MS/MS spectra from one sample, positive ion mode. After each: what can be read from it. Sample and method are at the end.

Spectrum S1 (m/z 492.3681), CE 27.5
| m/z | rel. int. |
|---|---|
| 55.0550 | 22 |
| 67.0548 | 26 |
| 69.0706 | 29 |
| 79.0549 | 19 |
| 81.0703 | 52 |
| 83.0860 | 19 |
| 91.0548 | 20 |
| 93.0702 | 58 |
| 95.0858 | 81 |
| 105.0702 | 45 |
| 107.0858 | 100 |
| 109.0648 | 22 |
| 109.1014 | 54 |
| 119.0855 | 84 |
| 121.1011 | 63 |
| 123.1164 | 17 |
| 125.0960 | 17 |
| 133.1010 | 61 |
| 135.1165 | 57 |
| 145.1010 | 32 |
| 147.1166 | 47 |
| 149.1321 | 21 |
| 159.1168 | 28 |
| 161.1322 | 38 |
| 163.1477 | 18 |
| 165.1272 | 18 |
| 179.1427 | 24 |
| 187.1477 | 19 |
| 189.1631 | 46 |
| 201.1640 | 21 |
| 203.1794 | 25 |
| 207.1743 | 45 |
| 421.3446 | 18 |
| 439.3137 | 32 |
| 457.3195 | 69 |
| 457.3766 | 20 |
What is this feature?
Likely formula C29H46O5 ([M+NH4]+, ion C29H50NO5+). Confidence 0.91.
Peaks: 55.0550 C4H7+; 67.0548 C5H7+; 69.0706 C5H9+; 79.0549 C6H7+; 81.0703 C6H9+; 83.0860 C6H11+; 91.0548 C7H7+; 93.0702 C7H9+; 95.0858 C7H11+; 105.0702 C8H9+; 107.0858 C8H11+; 109.0648 C7H9O+; 109.1014 C8H13+; 119.0855 C9H11+; 121.1011 C9H13+; 123.1164 C9H15+; 125.0960 C8H13O+; 133.1010 C10H13+; 135.1165 C10H15+; 145.1010 C11H13+; 147.1166 C11H15+; 149.1321 C11H17+; 159.1168 C12H15+; 161.1322 C12H17+; 163.1477 C12H19+; 165.1272 C11H17O+; 179.1427 C12H19O+; 187.1477 C14H19+; 189.1631 C14H21+; 201.1640 C15H21+; 203.1794 C15H23+; 207.1743 C14H23O+

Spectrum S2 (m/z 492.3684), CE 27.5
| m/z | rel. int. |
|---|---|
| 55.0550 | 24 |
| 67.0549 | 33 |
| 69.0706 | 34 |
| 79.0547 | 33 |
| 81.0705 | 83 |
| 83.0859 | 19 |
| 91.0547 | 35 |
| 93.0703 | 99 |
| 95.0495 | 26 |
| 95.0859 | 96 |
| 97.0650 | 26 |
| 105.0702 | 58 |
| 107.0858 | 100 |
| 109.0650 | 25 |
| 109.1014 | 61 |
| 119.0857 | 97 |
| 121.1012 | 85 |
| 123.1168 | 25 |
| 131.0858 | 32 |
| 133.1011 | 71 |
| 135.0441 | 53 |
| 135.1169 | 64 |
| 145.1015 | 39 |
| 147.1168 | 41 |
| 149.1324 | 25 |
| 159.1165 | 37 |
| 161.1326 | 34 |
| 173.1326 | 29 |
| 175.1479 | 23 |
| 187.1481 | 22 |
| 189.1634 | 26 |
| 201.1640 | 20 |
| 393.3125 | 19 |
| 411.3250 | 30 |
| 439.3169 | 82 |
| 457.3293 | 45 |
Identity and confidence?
Likely formula C29H46O5 ([M+NH4]+, ion C29H50NO5+). Confidence 0.92.
Peaks: 55.0550 C4H7+; 67.0549 C5H7+; 69.0706 C5H9+; 79.0547 C6H7+; 81.0705 C6H9+; 83.0859 C6H11+; 91.0547 C7H7+; 93.0703 C7H9+; 95.0495 C6H7O+; 95.0859 C7H11+; 97.0650 C6H9O+; 105.0702 C8H9+; 107.0858 C8H11+; 109.0650 C7H9O+; 109.1014 C8H13+; 119.0857 C9H11+; 121.1012 C9H13+; 123.1168 C9H15+; 131.0858 C10H11+; 133.1011 C10H13+; 135.0441 C8H7O2+; 135.1169 C10H15+; 145.1015 C11H13+; 147.1168 C11H15+; 149.1324 C11H17+; 159.1165 C12H15+; 161.1326 C12H17+; 173.1326 C13H17+; 175.1479 C13H19+; 187.1481 C14H19+; 189.1634 C14H21+; 201.1640 C15H21+; 411.3250 C28H43O2+ (CH7NO3 lost)

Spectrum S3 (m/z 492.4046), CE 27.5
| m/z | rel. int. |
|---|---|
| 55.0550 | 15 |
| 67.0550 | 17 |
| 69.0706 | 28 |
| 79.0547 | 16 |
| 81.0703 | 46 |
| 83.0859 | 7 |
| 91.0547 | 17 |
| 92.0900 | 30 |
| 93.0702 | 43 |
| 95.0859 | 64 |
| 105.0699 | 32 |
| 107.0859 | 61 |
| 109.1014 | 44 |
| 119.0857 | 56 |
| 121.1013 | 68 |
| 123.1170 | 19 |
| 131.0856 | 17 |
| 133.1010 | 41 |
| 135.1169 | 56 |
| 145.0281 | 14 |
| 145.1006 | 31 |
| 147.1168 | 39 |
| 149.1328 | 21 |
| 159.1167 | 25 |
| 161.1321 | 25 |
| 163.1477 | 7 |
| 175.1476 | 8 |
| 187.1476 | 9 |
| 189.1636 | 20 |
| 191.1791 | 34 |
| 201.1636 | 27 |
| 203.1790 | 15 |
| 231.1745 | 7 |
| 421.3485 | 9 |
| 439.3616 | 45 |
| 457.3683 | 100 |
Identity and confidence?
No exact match. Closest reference: alisol A 24-acetate, CC(=O)OC(C(O)CC(C)C1=C2CC(O)C3C4(C)CCC(=O)C(C)(C)C4CCC3(C)C2(C)CC1)C(C)(C)O ([M+NH4]+ 550.4102), shifted by -58.0055 (-C2H2O2). Ion C30H54NO4+, neutral C30H50O4. The scaffold is a hypothesis. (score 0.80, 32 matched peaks).
Peaks: 55.0550 C4H7+; 67.0550 C5H7+; 69.0706 C5H9+; 79.0547 C6H7+; 81.0703 C6H9+; 91.0547 C7H7+; 93.0702 C7H9+; 95.0859 C7H11+; 105.0699 C8H9+; 107.0859 C8H11+; 109.1014 C8H13+; 119.0857 C9H11+; 121.1013 C9H13+; 123.1170 C9H15+; 131.0856 C10H11+; 133.1010 C10H13+; 135.1169 C10H15+; 145.1006 C11H13+; 147.1168 C11H15+; 149.1328 C11H17+; 159.1167 C12H15+; 161.1321 C12H17+; 163.1477 C12H19+; 175.1476 C13H19+; 187.1476 C14H19+; 189.1636 C14H21+; 201.1636 C15H21+; 457.3683 C30H49O3+ (H2O + NH3 lost)

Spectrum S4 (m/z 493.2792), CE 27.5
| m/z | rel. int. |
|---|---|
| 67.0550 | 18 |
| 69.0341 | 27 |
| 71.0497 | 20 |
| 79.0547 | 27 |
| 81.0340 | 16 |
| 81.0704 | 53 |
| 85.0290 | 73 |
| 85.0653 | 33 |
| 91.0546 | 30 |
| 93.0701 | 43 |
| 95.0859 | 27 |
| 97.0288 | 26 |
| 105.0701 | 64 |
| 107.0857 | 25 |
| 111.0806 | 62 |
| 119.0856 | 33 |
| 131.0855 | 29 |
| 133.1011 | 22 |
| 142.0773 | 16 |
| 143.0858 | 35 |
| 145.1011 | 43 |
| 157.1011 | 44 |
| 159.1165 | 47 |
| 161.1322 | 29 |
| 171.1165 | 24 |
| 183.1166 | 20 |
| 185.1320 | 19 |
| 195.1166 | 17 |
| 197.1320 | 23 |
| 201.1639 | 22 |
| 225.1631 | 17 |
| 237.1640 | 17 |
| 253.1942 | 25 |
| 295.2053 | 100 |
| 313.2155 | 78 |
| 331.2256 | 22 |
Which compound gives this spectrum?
Ion formula C27H41O8+; adduct and structure open. Confidence 1.00.
Peaks: 67.0550 C5H7+; 69.0341 C4H5O+; 71.0497 C4H7O+; 79.0547 C6H7+; 81.0340 C5H5O+; 81.0704 C6H9+; 85.0290 C4H5O2+; 85.0653 C5H9O+; 91.0546 C7H7+; 93.0701 C7H9+; 95.0859 C7H11+; 97.0288 C5H5O2+; 105.0701 C8H9+; 107.0857 C8H11+; 111.0806 C7H11O+; 119.0856 C9H11+; 131.0855 C10H11+; 133.1011 C10H13+; 142.0773 C11H10+•; 143.0858 C11H11+; 145.1011 C11H13+; 157.1011 C12H13+; 159.1165 C12H15+; 161.1322 C12H17+; 171.1165 C13H15+; 183.1166 C14H15+; 185.1320 C14H17+; 195.1166 C15H15+; 197.1320 C15H17+; 201.1639 C15H21+; 225.1631 C17H21+; 237.1640 C18H21+; 295.2053 C21H27O+ (C6H14O7 lost); 313.2155 C21H29O2+ (C6H12O6 lost)

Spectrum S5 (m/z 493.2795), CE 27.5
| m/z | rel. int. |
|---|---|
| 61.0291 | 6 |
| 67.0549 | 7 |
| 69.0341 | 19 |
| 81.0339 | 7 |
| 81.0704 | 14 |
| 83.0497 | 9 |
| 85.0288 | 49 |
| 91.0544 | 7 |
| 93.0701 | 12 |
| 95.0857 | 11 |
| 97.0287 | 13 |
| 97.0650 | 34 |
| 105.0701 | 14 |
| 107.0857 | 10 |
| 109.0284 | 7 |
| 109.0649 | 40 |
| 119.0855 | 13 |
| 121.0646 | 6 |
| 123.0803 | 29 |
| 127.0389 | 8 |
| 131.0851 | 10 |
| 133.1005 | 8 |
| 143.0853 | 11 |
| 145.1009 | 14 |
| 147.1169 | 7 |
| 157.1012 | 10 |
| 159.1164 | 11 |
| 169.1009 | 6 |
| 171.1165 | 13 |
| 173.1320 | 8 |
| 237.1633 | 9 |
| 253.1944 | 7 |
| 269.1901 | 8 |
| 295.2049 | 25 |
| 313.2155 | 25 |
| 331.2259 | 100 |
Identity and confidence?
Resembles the [M+H]+ spectrum of testosterone glucoside (CC12CCC(=O)C=C1CCC1C2CCC2(C)C(OC3OC(CO)C(O)C(O)C3O)CCC12, m/z 451.2690); the precursor differs by +C2H2O. Likely C27H40O8, observed as [M+H]+. Suggests an acetyl group added. Treat the relationship as a lead only. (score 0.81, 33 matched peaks).
Peaks: 61.0291 C2H5O2+; 67.0549 C5H7+; 69.0341 C4H5O+; 81.0339 C5H5O+; 81.0704 C6H9+; 83.0497 C5H7O+; 85.0288 C4H5O2+; 91.0544 C7H7+; 93.0701 C7H9+; 95.0857 C7H11+; 97.0287 C5H5O2+; 97.0650 C6H9O+; 105.0701 C8H9+; 107.0857 C8H11+; 109.0284 C6H5O2+; 109.0649 C7H9O+; 119.0855 C9H11+; 121.0646 C8H9O+; 123.0803 C8H11O+; 127.0389 C6H7O3+; 131.0851 C10H11+; 133.1005 C10H13+; 143.0853 C11H11+; 145.1009 C11H13+; 147.1169 C11H15+; 157.1012 C12H13+; 159.1164 C12H15+; 171.1165 C13H15+; 173.1320 C13H17+; 253.1944 C19H25+; 295.2049 C21H27O+ (C6H14O7 lost); 313.2155 C21H29O2+ (C6H12O6 lost); 331.2259 C21H31O3+ (C6H10O5 lost)

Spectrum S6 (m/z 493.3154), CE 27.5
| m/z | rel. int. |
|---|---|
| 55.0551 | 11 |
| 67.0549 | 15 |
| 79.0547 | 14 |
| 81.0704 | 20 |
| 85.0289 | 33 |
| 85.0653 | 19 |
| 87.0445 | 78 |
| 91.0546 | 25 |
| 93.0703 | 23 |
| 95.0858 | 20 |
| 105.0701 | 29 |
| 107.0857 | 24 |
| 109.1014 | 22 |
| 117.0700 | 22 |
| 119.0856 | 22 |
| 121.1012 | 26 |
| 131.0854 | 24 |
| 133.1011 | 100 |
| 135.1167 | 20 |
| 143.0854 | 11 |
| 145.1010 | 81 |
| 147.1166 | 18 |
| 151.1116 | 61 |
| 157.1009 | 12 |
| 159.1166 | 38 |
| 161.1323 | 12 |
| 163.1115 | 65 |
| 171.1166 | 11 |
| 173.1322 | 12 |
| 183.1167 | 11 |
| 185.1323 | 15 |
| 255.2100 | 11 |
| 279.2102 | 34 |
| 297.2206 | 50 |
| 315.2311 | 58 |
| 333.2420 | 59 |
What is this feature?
Best ion formula, uncertain: C28H45O7+. Confidence 0.55.
Peaks: 55.0551 C4H7+; 67.0549 C5H7+; 79.0547 C6H7+; 81.0704 C6H9+; 85.0289 C4H5O2+; 85.0653 C5H9O+; 87.0445 C4H7O2+; 91.0546 C7H7+; 93.0703 C7H9+; 95.0858 C7H11+; 105.0701 C8H9+; 107.0857 C8H11+; 109.1014 C8H13+; 117.0700 C9H9+; 119.0856 C9H11+; 121.1012 C9H13+; 131.0854 C10H11+; 133.1011 C10H13+; 135.1167 C10H15+; 143.0854 C11H11+; 145.1010 C11H13+; 147.1166 C11H15+; 151.1116 C10H15O+; 157.1009 C12H13+; 159.1166 C12H15+; 161.1323 C12H17+; 163.1115 C11H15O+; 171.1166 C13H15+; 173.1322 C13H17+; 183.1167 C14H15+; 185.1323 C14H17+; 255.2100 C19H27+; 297.2206 C21H29O+ (C7H16O6 lost); 315.2311 C21H31O2+ (C7H14O5 lost); 333.2420 C21H33O3+ (C7H12O4 lost)

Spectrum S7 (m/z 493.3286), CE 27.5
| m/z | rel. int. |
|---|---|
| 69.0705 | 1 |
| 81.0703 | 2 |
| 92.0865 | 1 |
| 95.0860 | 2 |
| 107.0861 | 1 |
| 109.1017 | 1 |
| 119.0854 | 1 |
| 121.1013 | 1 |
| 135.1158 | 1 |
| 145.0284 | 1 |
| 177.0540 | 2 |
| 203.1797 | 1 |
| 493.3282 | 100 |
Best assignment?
Likely formula C30H46O4 ([M+Na]+, ion C30H46NaO4+). Confidence 0.91.
Ranked candidates for C30H46O4 [M+Na]+: enoxolone, CC1(C(=O)O)CCC2(C)CCC3(C)C(=CC(=O)C4C5(C)CCC(O)C(C)(C)C5CCC43C)C2C1: 0.41; Obtusilin, CC1CCC2(C(=O)O)CCC3(C)C(=CC(=O)C4C5(C)CCC(O)C(C)(C)C5CCC43C)C2C1C: 0.05; something else: 0.54
Peaks: 69.0705 C5H9+; 81.0703 C6H9+; 95.0860 C7H11+; 107.0861 C8H11+; 109.1017 C8H13+; 119.0854 C9H11+; 121.1013 C9H13+; 145.0284 C9H5O2+; 177.0540 C10H9O3+; 203.1797 C15H23+; 493.3282 precursor

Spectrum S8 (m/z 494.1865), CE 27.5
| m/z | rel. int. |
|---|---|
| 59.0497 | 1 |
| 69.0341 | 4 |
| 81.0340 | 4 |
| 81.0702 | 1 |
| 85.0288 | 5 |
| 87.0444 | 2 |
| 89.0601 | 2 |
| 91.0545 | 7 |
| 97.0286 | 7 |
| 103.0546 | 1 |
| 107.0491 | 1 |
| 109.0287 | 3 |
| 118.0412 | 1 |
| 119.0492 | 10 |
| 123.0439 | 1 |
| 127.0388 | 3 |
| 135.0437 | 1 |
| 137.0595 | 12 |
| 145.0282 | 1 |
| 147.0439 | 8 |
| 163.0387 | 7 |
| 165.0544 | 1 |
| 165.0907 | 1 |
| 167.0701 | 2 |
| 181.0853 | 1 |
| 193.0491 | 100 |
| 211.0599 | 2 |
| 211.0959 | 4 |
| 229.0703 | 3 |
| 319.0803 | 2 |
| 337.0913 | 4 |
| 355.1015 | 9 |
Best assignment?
Likely formula C20H28O13 ([M+NH4]+, ion C20H32NO13+). Confidence 0.93.
Peaks: 69.0341 C4H5O+; 85.0288 C4H5O2+; 91.0545 C7H7+; 97.0286 C5H5O2+; 119.0492 C8H7O+; 137.0595 C8H9O2+; 147.0439 C9H7O2+; 163.0387 C9H7O3+; 193.0491 C10H9O4+; 211.0959 C11H15O4+

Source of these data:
Species named by the depositors: Crataegus pinnatifida
Acquired on: Q Exactive
Data set: Reference metabolome of Crataegus pinnatifida, several tissues, redundant spectra removed
